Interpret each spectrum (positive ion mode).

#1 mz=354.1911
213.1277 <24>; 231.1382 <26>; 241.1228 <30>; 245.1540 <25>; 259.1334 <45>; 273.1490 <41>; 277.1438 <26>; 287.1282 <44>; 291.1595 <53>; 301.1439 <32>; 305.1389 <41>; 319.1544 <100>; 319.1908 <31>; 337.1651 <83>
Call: Likely formula C18H24O6 ([M+NH4]+, ion C18H28NO6+). It comes off at 7.5 min.
Annotated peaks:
213.1277 = C15H17O+ loss of C3H11NO5
231.1382 = C15H19O2+ loss of C3H9NO4
241.1228 = C16H17O2+ loss of C2H11NO4
245.1540 = C16H21O2+ loss of C2H7NO4
259.1334 = C16H19O3+ loss of C2H9NO3
273.1490 = C17H21O3+ loss of CH7NO3
277.1438 = C16H21O4+ loss of C2H7NO2
287.1282 = C17H19O4+ loss of CH9NO2
291.1595 = C17H23O4+ loss of CH5NO2
301.1439 = C18H21O4+ loss of 2 H2O + NH3
305.1389 = C17H21O5+ loss of CH7NO
319.1544 = C18H23O5+ loss of H2O + NH3
337.1651 = C18H25O6+ loss of NH3

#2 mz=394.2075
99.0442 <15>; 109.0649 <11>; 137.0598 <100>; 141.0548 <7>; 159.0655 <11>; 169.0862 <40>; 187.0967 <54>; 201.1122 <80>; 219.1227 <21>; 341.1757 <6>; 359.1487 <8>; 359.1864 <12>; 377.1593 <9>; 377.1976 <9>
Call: Likely formula C17H28O9 ([M+NH4]+, ion C17H32NO9+). It comes off at 7.5 min.
Annotated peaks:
99.0442 = C5H7O2+
109.0649 = C7H9O+
137.0598 = C8H9O2+
141.0548 = C7H9O3+
159.0655 = C7H11O4+
169.0862 = C9H13O3+
187.0967 = C9H15O4+
201.1122 = C10H17O4+ loss of C7H15NO5
219.1227 = C10H19O5+ loss of C7H13NO4

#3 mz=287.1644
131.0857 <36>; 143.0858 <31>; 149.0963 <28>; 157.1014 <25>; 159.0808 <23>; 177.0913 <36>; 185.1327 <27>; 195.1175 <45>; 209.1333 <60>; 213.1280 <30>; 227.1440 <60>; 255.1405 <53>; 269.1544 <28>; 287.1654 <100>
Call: Ion formula C18H23O3+; adduct and structure open. It comes off at 7.5 min.
Annotated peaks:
131.0857 = C10H11+ loss of C8H12O3
143.0858 = C11H11+ loss of C7H12O3
149.0963 = C10H13O+ loss of C8H10O2
157.1014 = C12H13+ loss of C6H10O3
159.0808 = C11H11O+ loss of C7H12O2
177.0913 = C11H13O2+ loss of C7H10O
185.1327 = C14H17+ loss of C4H6O3
195.1175 = C15H15+ loss of C3H8O3
209.1333 = C16H17+ loss of C2H6O3
213.1280 = C15H17O+ loss of C3H6O2
227.1440 = C16H19O+ loss of C2H4O2
269.1544 = C18H21O2+ loss of H2O
287.1654 = precursor

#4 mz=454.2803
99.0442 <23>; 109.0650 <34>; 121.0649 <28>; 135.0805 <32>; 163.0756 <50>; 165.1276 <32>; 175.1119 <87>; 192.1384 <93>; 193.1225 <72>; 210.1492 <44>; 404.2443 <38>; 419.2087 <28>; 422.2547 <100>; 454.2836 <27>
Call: Ion formula C24H40NO7+; adduct and structure open. It comes off at 7.5 min.
Annotated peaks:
99.0442 = C5H7O2+
109.0650 = C7H9O+
121.0649 = C8H9O+
135.0805 = C9H11O+
163.0756 = C10H11O2+
165.1276 = C11H17O+
175.1119 = C12H15O+
192.1384 = C12H18NO+
193.1225 = C12H17O2+
210.1492 = C12H20NO2+
404.2443 = C23H34NO5+ loss of CH6O2
422.2547 = C23H36NO6+ loss of CH4O
454.2836 = precursor

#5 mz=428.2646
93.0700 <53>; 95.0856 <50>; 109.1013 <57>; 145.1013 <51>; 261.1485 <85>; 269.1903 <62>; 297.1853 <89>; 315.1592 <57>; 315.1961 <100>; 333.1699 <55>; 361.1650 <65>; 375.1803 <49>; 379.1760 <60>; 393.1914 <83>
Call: Likely formula C22H34O7 ([M+NH4]+, ion C22H38NO7+). It comes off at 7.6 min.
Annotated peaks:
93.0700 = C7H9+
95.0856 = C7H11+
109.1013 = C8H13+
269.1903 = C19H25O+ loss of C3H13NO6
297.1853 = C20H25O2+ loss of C2H13NO5
315.1592 = C19H23O4+ loss of C3H15NO3
315.1961 = C20H27O3+ loss of C2H11NO4
333.1699 = C19H25O5+ loss of C3H13NO2

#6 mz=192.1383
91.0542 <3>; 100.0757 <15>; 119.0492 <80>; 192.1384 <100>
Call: Best structure, with high confidence: DEET, CCN(CC)C(=O)c1cccc(C)c1 (C12H17NO, [M+H]+). It comes off at 7.6 min.
Possible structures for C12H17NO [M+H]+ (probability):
0.94 DEET, CCN(CC)C(=O)c1cccc(C)c1
0.06 none of these
Annotated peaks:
100.0757 = C5H10NO+ (*C(=O)N(CC)CC)
119.0492 = C8H7O+ (*C(=O)c1cccc(C)c1)
192.1384 = precursor

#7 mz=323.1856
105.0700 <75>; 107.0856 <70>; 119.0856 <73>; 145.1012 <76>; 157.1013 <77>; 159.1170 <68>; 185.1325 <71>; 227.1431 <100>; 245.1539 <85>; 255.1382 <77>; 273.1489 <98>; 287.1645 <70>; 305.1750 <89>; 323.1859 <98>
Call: Likely formula C18H26O5 ([M+H]+, ion C18H27O5+). It comes off at 7.6 min.
Annotated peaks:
105.0700 = C8H9+
107.0856 = C8H11+
119.0856 = C9H11+
157.1013 = C12H13+ loss of C6H14O5
159.1170 = C12H15+ loss of C6H12O5
185.1325 = C14H17+ loss of C4H10O5
227.1431 = C16H19O+ loss of C2H8O4
245.1539 = C16H21O2+ loss of C2H6O3
255.1382 = C17H19O2+ loss of CH8O3
273.1489 = C17H21O3+ loss of CH6O2
287.1645 = C18H23O3+ loss of 2 H2O
305.1750 = C18H25O4+ loss of H2O
323.1859 = precursor

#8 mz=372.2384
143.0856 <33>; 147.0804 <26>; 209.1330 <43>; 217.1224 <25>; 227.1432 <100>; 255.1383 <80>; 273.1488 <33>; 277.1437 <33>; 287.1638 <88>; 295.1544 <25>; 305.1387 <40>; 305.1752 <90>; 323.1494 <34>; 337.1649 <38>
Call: Likely formula C19H30O6 ([M+NH4]+, ion C19H34NO6+). It comes off at 7.6 min.
Annotated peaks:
143.0856 = C11H11+
147.0804 = C10H11O+
209.1330 = C16H17+ loss of C3H17NO6
227.1432 = C16H19O+ loss of C3H15NO5
255.1383 = C17H19O2+ loss of C2H15NO4
273.1488 = C17H21O3+ loss of C2H13NO3
277.1437 = C16H21O4+ loss of C3H13NO2
287.1638 = C18H23O3+ loss of CH11NO3
295.1544 = C16H23O5+ loss of C3H11NO
305.1752 = C18H25O4+ loss of CH9NO2

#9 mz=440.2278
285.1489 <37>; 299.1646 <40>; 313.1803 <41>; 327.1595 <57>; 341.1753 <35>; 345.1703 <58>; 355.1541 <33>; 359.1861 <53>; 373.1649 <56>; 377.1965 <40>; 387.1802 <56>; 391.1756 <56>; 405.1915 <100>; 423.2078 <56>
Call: Likely formula C22H30O8 ([M+NH4]+, ion C22H34NO8+). It comes off at 7.6 min.
Annotated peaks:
299.1646 = C19H23O3+ loss of C3H11NO5
313.1803 = C20H25O3+ loss of C2H9NO5
327.1595 = C20H23O4+ loss of C2H11NO4
341.1753 = C21H25O4+ loss of CH9NO4
345.1703 = C20H25O5+ loss of C2H9NO3
355.1541 = C21H23O5+ loss of CH11NO3
359.1861 = C21H27O5+ loss of CH7NO3
373.1649 = C21H25O6+ loss of CH9NO2
377.1965 = C21H29O6+ loss of CH5NO2
387.1802 = C22H27O6+ loss of 2 H2O + NH3
391.1756 = C21H27O7+ loss of CH7NO
405.1915 = C22H29O7+ loss of H2O + NH3

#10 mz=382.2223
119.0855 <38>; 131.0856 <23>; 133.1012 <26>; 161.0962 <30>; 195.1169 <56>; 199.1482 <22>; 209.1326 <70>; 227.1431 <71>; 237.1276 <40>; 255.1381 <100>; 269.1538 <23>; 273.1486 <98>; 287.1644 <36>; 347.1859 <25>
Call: Likely formula C20H28O6 ([M+NH4]+, ion C20H32NO6+). It comes off at 7.6 min.
Annotated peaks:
119.0855 = C9H11+
131.0856 = C10H11+
161.0962 = C11H13O+
195.1169 = C15H15+ loss of C5H17NO6
199.1482 = C15H19+ loss of C5H13NO6
209.1326 = C16H17+ loss of C4H15NO6
237.1276 = C17H17O+ loss of C3H15NO5
255.1381 = C17H19O2+ loss of C3H13NO4
269.1538 = C18H21O2+ loss of C2H11NO4
273.1486 = C17H21O3+ loss of C3H11NO3
287.1644 = C18H23O3+ loss of C2H9NO3
347.1859 = C20H27O5+ loss of H2O + NH3

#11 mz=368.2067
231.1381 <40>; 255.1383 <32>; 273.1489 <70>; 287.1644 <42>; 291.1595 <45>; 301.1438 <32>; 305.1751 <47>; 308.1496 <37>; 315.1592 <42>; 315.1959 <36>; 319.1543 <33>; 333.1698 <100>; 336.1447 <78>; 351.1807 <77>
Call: Ion formula C19H30NO6+; adduct and structure open. It comes off at 7.6 min.
Annotated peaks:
231.1381 = C15H19O2+ loss of C4H11NO4
255.1383 = C17H19O2+ loss of C2H11NO4
273.1489 = C17H21O3+ loss of C2H9NO3
287.1644 = C18H23O3+ loss of CH7NO3
291.1595 = C17H23O4+ loss of C2H7NO2
301.1438 = C18H21O4+ loss of CH9NO2
305.1751 = C18H25O4+ loss of CH5NO2
308.1496 = C16H22NO5+ loss of C3H8O
315.1592 = C19H23O4+ loss of 2 H2O + NH3
319.1543 = C18H23O5+ loss of CH7NO
333.1698 = C19H25O5+ loss of H2O + NH3
351.1807 = C19H27O6+ loss of NH3

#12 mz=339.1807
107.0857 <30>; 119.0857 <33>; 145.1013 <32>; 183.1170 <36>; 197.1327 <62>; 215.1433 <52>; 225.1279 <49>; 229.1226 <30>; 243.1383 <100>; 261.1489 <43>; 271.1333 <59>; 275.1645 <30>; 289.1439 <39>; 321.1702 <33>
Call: Ion formula C18H27O6+; adduct and structure open. It comes off at 7.7 min.
Annotated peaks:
107.0857 = C8H11+
119.0857 = C9H11+
183.1170 = C14H15+ loss of C4H12O6
197.1327 = C15H17+ loss of C3H10O6
215.1433 = C15H19O+ loss of C3H8O5
225.1279 = C16H17O+ loss of C2H10O5
229.1226 = C15H17O2+ loss of C3H10O4
243.1383 = C16H19O2+ loss of C2H8O4
261.1489 = C16H21O3+ loss of C2H6O3
271.1333 = C17H19O3+ loss of CH8O3
275.1645 = C17H23O3+ loss of CH2O2 + H2O
289.1439 = C17H21O4+ loss of CH6O2
321.1702 = C18H25O5+ loss of H2O

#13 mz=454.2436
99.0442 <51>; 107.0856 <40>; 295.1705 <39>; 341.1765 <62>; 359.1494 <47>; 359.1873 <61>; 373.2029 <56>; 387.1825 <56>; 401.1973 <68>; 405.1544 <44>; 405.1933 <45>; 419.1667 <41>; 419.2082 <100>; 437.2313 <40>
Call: Likely formula C23H32O8 ([M+NH4]+, ion C23H36NO8+). Likely class: Prenol lipids. It comes off at 7.7 min.
Annotated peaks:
99.0442 = C5H7O2+
107.0856 = C8H11+
295.1705 = C20H23O2+ loss of C3H13NO6
359.1494 = C20H23O6+ loss of C3H13NO2
401.1973 = C23H29O6+ loss of 2 H2O + NH3
419.2082 = C23H31O7+ loss of H2O + NH3

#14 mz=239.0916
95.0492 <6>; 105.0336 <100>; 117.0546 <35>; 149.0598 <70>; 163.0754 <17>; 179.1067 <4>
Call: Likely formula C12H14O5 ([M+H]+, ion C12H15O5+). It comes off at 7.7 min.
Annotated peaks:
95.0492 = C6H7O+ loss of C6H8O4
105.0336 = C7H5O+ loss of C5H10O4
117.0546 = C5H9O3+ loss of C7H6O2
149.0598 = C9H9O2+ loss of C3H6O3
163.0754 = C10H11O2+ loss of C2H4O3

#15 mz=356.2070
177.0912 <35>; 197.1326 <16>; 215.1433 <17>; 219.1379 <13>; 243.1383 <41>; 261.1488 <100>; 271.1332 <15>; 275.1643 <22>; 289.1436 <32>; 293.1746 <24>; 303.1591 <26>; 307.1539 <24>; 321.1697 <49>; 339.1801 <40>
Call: Likely formula C18H26O6 ([M+NH4]+, ion C18H30NO6+). It comes off at 7.7 min.
Annotated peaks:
177.0912 = C11H13O2+ loss of C7H17NO4
197.1326 = C15H17+ loss of C3H13NO6
215.1433 = C15H19O+ loss of C3H11NO5
219.1379 = C14H19O2+ loss of C4H11NO4
243.1383 = C16H19O2+ loss of C2H11NO4
261.1488 = C16H21O3+ loss of C2H9NO3
271.1332 = C17H19O3+ loss of CH11NO3
275.1643 = C17H23O3+ loss of CH7NO3
289.1436 = C17H21O4+ loss of CH9NO2
293.1746 = C17H25O4+ loss of CH5NO2
303.1591 = C18H23O4+ loss of 2 H2O + NH3
307.1539 = C17H23O5+ loss of CH7NO
321.1697 = C18H25O5+ loss of H2O + NH3
339.1801 = C18H27O6+ loss of NH3

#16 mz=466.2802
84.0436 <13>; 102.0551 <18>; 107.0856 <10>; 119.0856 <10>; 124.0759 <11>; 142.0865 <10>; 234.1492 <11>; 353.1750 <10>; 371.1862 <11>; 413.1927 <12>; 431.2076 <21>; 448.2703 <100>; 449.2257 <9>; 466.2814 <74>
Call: Ion formula C25H40NO7+; adduct and structure open. It comes off at 7.7 min.
Annotated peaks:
84.0436 = C4H6NO+
102.0551 = C4H8NO2+
107.0856 = C8H11+
119.0856 = C9H11+
124.0759 = C7H10NO+
142.0865 = C7H12NO2+
234.1492 = C14H20NO2+
353.1750 = C22H25O4+ loss of C3H15NO3
371.1862 = C22H27O5+ loss of C3H13NO2
448.2703 = C25H38NO6+ loss of H2O
466.2814 = precursor

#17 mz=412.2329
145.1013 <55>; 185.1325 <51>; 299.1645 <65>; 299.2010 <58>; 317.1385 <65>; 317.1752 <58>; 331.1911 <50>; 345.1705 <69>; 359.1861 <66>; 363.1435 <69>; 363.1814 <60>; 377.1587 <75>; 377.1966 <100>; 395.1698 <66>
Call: Likely formula C21H30O7 ([M+NH4]+, ion C21H34NO7+). It comes off at 7.8 min.
Annotated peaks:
185.1325 = C14H17+
299.1645 = C19H23O3+ loss of C2H11NO4
299.2010 = C20H27O2+ loss of CH7NO5
317.1385 = C18H21O5+ loss of C3H13NO2
317.1752 = C19H25O4+ loss of C2H9NO3
331.1911 = C20H27O4+ loss of CH7NO3
345.1705 = C20H25O5+ loss of CH9NO2
359.1861 = C21H27O5+ loss of 2 H2O + NH3
363.1814 = C20H27O6+ loss of CH7NO
377.1966 = C21H29O6+ loss of H2O + NH3

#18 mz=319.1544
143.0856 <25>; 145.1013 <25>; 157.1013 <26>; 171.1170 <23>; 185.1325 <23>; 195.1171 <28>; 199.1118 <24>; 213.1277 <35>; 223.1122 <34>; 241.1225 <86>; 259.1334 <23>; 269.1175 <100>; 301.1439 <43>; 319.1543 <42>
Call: Ion formula C18H23O5+; adduct and structure open. It comes off at 7.8 min.
Annotated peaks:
143.0856 = C11H11+ loss of C7H12O5
157.1013 = C12H13+ loss of C6H10O5
171.1170 = C13H15+ loss of C5H8O5
185.1325 = C14H17+ loss of C4H6O5
195.1171 = C15H15+ loss of C3H8O5
199.1118 = C14H15O+ loss of C4H8O4
213.1277 = C15H17O+ loss of C3H6O4
223.1122 = C16H15O+ loss of C2H8O4
241.1225 = C16H17O2+ loss of C2H6O3
259.1334 = C16H19O3+ loss of C2H4O2
269.1175 = C17H17O3+ loss of CH6O2
301.1439 = C18H21O4+ loss of H2O
319.1543 = precursor

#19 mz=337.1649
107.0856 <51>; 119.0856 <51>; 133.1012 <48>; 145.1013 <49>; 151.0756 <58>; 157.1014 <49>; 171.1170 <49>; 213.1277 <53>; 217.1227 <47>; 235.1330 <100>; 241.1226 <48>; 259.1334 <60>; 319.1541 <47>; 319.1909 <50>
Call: Ion formula C18H25O6+; adduct and structure open. It comes off at 7.8 min.
Annotated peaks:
107.0856 = C8H11+
119.0856 = C9H11+
151.0756 = C9H11O2+ loss of C9H14O4
157.1014 = C12H13+ loss of C6H12O6
171.1170 = C13H15+ loss of C5H10O6
213.1277 = C15H17O+ loss of C3H8O5
217.1227 = C14H17O2+ loss of C4H8O4
235.1330 = C14H19O3+ loss of C4H6O3
241.1226 = C16H17O2+ loss of C2H8O4
259.1334 = C16H19O3+ loss of C2H6O3
319.1541 = C18H23O5+ loss of H2O

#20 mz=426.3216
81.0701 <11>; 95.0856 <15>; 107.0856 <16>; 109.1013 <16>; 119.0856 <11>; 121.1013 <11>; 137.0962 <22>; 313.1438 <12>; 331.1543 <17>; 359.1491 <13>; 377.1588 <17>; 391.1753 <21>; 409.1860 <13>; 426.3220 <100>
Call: Ion formula C24H44NO5+; adduct and structure open. It comes off at 7.8 min.
Annotated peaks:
81.0701 = C6H9+
95.0856 = C7H11+
107.0856 = C8H11+
109.1013 = C8H13+
119.0856 = C9H11+
121.1013 = C9H13+
137.0962 = C9H13O+
426.3220 = precursor

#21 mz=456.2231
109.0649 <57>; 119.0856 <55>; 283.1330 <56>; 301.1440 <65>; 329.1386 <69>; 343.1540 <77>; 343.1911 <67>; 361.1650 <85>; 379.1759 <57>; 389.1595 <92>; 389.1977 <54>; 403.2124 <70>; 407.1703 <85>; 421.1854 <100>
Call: Likely formula C22H30O9 ([M+NH4]+, ion C22H34NO9+). It comes off at 7.8 min.
Annotated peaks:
109.0649 = C7H9O+
119.0856 = C9H11+
329.1386 = C19H21O5+ loss of C3H13NO4
343.1540 = C20H23O5+ loss of C2H11NO4
343.1911 = C21H27O4+ loss of CH7NO5
361.1650 = C20H25O6+ loss of C2H9NO3
379.1759 = C20H27O7+ loss of C2H7NO2
389.1595 = C21H25O7+ loss of CH9NO2
407.1703 = C21H27O8+ loss of CH7NO
421.1854 = C22H29O8+ loss of H2O + NH3

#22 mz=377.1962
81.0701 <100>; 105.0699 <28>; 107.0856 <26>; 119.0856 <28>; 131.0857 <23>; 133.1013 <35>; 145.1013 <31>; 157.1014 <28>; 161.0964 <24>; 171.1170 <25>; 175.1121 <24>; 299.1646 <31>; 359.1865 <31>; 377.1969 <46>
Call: Ion formula C21H29O6+; adduct and structure open. It comes off at 7.8 min.
Annotated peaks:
81.0701 = C6H9+
105.0699 = C8H9+
107.0856 = C8H11+
119.0856 = C9H11+
131.0857 = C10H11+
157.1014 = C12H13+
161.0964 = C11H13O+
171.1170 = C13H15+
175.1121 = C12H15O+
299.1646 = C19H23O3+ loss of C2H6O3
359.1865 = C21H27O5+ loss of H2O
377.1969 = precursor

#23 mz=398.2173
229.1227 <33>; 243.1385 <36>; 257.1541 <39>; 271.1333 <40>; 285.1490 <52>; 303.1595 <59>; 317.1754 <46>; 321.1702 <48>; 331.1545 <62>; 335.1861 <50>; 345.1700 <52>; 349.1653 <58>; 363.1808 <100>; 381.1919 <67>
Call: Likely formula C20H28O7 ([M+NH4]+, ion C20H32NO7+). It comes off at 7.8 min.
Annotated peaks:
257.1541 = C17H21O2+ loss of C3H11NO5
271.1333 = C17H19O3+ loss of C3H13NO4
285.1490 = C18H21O3+ loss of C2H11NO4
303.1595 = C18H23O4+ loss of C2H9NO3
317.1754 = C19H25O4+ loss of CH7NO3
321.1702 = C18H25O5+ loss of C2H7NO2
331.1545 = C19H23O5+ loss of CH9NO2
335.1861 = C19H27O5+ loss of CH5NO2
345.1700 = C20H25O5+ loss of 2 H2O + NH3
349.1653 = C19H25O6+ loss of CH7NO
363.1808 = C20H27O6+ loss of H2O + NH3
381.1919 = C20H29O7+ loss of NH3

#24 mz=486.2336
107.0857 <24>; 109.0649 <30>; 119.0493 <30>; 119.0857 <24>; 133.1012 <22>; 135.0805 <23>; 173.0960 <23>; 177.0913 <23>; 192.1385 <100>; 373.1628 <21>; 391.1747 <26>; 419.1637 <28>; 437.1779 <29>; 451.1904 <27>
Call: Ion formula C23H36NO10+; adduct and structure open. It comes off at 7.9 min.
Annotated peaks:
107.0857 = C8H11+
109.0649 = C7H9O+
119.0493 = C8H7O+
119.0857 = C9H11+
135.0805 = C9H11O+
173.0960 = C12H13O+
177.0913 = C11H13O2+
192.1385 = C12H18NO+
391.1747 = C21H27O7+ loss of C2H9NO3

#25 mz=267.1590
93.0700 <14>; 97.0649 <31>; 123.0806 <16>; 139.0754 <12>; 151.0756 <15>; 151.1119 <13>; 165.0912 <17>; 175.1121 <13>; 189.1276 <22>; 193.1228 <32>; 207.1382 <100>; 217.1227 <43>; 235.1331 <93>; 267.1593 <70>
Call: Ion formula C15H23O4+; adduct and structure open. It comes off at 7.9 min.
Annotated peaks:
93.0700 = C7H9+ loss of C8H14O4
97.0649 = C6H9O+ loss of C9H14O3
123.0806 = C8H11O+ loss of C7H12O3
139.0754 = C8H11O2+ loss of C7H12O2
151.0756 = C9H11O2+ loss of C6H12O2
151.1119 = C10H15O+ loss of C5H8O3
165.0912 = C10H13O2+ loss of C5H10O2
175.1121 = C12H15O+ loss of C3H8O3
189.1276 = C13H17O+ loss of C2H6O3
193.1228 = C12H17O2+ loss of C3H6O2
207.1382 = C13H19O2+ loss of C2H4O2
217.1227 = C14H17O2+ loss of CH6O2
235.1331 = C14H19O3+ loss of CH4O
267.1593 = precursor

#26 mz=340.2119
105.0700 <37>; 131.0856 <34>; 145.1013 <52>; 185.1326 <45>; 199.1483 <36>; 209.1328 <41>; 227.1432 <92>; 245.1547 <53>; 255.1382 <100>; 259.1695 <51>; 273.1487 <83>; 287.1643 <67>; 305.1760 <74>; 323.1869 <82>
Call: Likely formula C18H26O5 ([M+NH4]+, ion C18H30NO5+). It comes off at 7.9 min.
Annotated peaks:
105.0700 = C8H9+
131.0856 = C10H11+
185.1326 = C14H17+ loss of C4H13NO5
199.1483 = C15H19+ loss of C3H11NO5
209.1328 = C16H17+ loss of C2H13NO5
227.1432 = C16H19O+ loss of C2H11NO4
245.1547 = C16H21O2+ loss of C2H9NO3
255.1382 = C17H19O2+ loss of CH11NO3
259.1695 = C17H23O2+ loss of CH7NO3
273.1487 = C17H21O3+ loss of CH9NO2
287.1643 = C18H23O3+ loss of 2 H2O + NH3
305.1760 = C18H25O4+ loss of H2O + NH3

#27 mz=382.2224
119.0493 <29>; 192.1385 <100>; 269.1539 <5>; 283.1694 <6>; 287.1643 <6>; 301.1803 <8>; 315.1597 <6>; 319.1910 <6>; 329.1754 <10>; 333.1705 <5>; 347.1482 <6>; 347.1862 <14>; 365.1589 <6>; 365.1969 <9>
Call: Ion formula C20H32NO6+; adduct and structure open. It comes off at 7.9 min.
Annotated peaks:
119.0493 = C8H7O+
192.1385 = C12H18NO+ loss of C8H14O5
269.1539 = C18H21O2+ loss of C2H11NO4
283.1694 = C19H23O2+ loss of CH9NO4
287.1643 = C18H23O3+ loss of C2H9NO3
301.1803 = C19H25O3+ loss of CH7NO3
315.1597 = C19H23O4+ loss of CH9NO2
319.1910 = C19H27O4+ loss of CH5NO2
329.1754 = C20H25O4+ loss of 2 H2O + NH3
333.1705 = C19H25O5+ loss of CH7NO
347.1862 = C20H27O5+ loss of H2O + NH3
365.1969 = C20H29O6+ loss of NH3

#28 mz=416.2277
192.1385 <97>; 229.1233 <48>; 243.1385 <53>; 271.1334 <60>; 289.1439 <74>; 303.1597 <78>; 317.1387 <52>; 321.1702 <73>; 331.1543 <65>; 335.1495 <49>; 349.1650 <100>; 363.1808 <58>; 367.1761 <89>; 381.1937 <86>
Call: Ion formula C20H34NO8+; adduct and structure open. It comes off at 7.9 min.
Annotated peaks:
192.1385 = C12H18NO+
271.1334 = C17H19O3+ loss of C3H15NO5
289.1439 = C17H21O4+ loss of C3H13NO4
303.1597 = C18H23O4+ loss of C2H11NO4
317.1387 = C18H21O5+ loss of C2H13NO3
321.1702 = C18H25O5+ loss of C2H9NO3
331.1543 = C19H23O5+ loss of CH11NO3
335.1495 = C18H23O6+ loss of C2H11NO2
349.1650 = C19H25O6+ loss of CH9NO2
363.1808 = C20H27O6+ loss of 2 H2O + NH3
367.1761 = C19H27O7+ loss of CH7NO

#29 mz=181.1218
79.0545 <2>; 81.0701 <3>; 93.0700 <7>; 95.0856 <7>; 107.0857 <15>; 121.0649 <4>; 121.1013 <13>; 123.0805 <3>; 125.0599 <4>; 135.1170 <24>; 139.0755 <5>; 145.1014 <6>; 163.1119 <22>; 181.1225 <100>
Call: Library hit: Dihydroactinidiolide; C11H16O2; [M+H]+; CC1(C)CCCC2(C)OC(=O)C=C12. Isomers are not excluded. It comes off at 8.0 min.
Annotated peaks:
79.0545 = C6H7+ loss of C5H10O2
81.0701 = C6H9+ loss of C5H8O2
93.0700 = C7H9+ loss of C4H8O2
95.0856 = C7H11+ loss of C4H6O2
107.0857 = C8H11+ loss of C3H6O2
121.0649 = C8H9O+ loss of C3H8O
121.1013 = C9H13+ loss of C2H4O2
123.0805 = C8H11O+ loss of C3H6O
125.0599 = C7H9O2+ loss of C4H8
135.1170 = C10H15+ loss of CH2O2
139.0755 = C8H11O2+ loss of C3H6
163.1119 = C11H15O+ loss of H2O
181.1225 = precursor

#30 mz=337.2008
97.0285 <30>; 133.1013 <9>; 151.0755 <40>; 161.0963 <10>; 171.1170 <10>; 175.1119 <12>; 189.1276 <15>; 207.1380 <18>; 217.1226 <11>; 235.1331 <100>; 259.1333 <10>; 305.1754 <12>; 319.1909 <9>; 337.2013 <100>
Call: Ion formula C19H29O5+; adduct and structure open. It comes off at 8.0 min.
Annotated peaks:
97.0285 = C5H5O2+
151.0755 = C9H11O2+ loss of C10H18O3
161.0963 = C11H13O+ loss of C8H16O4
171.1170 = C13H15+ loss of C6H14O5
175.1119 = C12H15O+ loss of C7H14O4
189.1276 = C13H17O+ loss of C6H12O4
207.1380 = C13H19O2+ loss of C6H10O3
217.1226 = C14H17O2+ loss of C5H12O3
235.1331 = C14H19O3+ loss of C5H10O2
259.1333 = C16H19O3+ loss of C3H10O2
305.1754 = C18H25O4+ loss of CH4O
319.1909 = C19H27O4+ loss of H2O
337.2013 = precursor

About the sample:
Source given for the study: environmental samples
MS platform: Q Exactive
Study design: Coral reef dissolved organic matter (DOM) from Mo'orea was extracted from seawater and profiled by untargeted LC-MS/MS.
Setting: coral reef, Mo'orea
Material: seawater DOM (PPL extract)
Method: Q Exactive LC-MS/MS, PPL extract
Project: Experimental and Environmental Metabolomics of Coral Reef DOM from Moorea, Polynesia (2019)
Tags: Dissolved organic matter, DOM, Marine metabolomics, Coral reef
